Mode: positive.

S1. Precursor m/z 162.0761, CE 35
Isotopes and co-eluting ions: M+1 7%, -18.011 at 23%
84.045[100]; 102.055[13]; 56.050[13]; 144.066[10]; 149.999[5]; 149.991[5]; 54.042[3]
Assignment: Assigned ions: 144.066 C6H10NO3+, 102.055 C4H8NO2+, 84.045 C4H6NO+, 56.050 C3H6N+. The ion is C6H12NO4+. (p = 1.00). tR 4.8 min.

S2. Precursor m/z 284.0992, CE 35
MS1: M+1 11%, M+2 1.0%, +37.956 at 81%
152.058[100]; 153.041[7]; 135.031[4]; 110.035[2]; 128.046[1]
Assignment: Fragment formulas: 153.041 C5H5N4O2+, 152.058 C5H6N5O+. C10H14N5O5+; most likely C10H13N5O5 as [M+H]+. No structure assigned. (p = 1.00). tR 4.9 min.
Ranked candidates for C10H13N5O5 [M+H]+: Guanosine, Nc1nc2c(ncn2C2OC(CO)C(O)C2O)c(=O)[nH]1 (43%); other (57%)

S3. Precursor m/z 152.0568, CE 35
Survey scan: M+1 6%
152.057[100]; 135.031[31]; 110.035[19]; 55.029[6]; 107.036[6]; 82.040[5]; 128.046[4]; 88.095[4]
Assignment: Peaks explained: 135.031 C5H3N4O+, 110.035 C4H4N3O+, 55.029 C2H3N2+. The ion is C5H6N5O+. (p = 1.00). tR 4.9 min.

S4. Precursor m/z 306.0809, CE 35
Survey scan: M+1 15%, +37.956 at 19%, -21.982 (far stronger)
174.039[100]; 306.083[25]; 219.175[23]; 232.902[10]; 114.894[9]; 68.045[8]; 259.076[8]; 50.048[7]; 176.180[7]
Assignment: C10H13N5NaO5+; most likely C10H13N5O5 as [M+Na]+. No structure assigned. Likely class: Purine nucleosides. (p = 0.94). tR 5.0 min.
Ranked candidates for C10H13N5O5 [M+Na]+: Guanosine, Nc1nc2c(ncn2C2OC(CO)C(O)C2O)c(=O)[nH]1 (23%); Crotonoside, Nc1nc(O)nc2c1ncn2C1OC(CO)C(O)C1O (4%); 9-pentofuranosyl-9H-purin-6-amine 1-oxide, N=c1c2ncn(C3OC(CO)C(O)C3O)c2ncn1O (4%); other (69%)

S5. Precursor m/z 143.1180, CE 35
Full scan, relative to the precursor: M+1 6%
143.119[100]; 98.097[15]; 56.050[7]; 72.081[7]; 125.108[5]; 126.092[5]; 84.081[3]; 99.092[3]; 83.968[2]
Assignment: Assigned ions: 98.097 C6H12N+, 56.050 C3H6N+. C7H15N2O+; most likely C7H14N2O as [M+H]+. No structure assigned. (p = 0.89). tR 5.1 min.

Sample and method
Sample origin: Vibrio cholerae
Mass spectrometer: Thermo Fusion Orbitrap
Material: bacterial cells
Strain: N16961 background
Method: hilic pos
Sample: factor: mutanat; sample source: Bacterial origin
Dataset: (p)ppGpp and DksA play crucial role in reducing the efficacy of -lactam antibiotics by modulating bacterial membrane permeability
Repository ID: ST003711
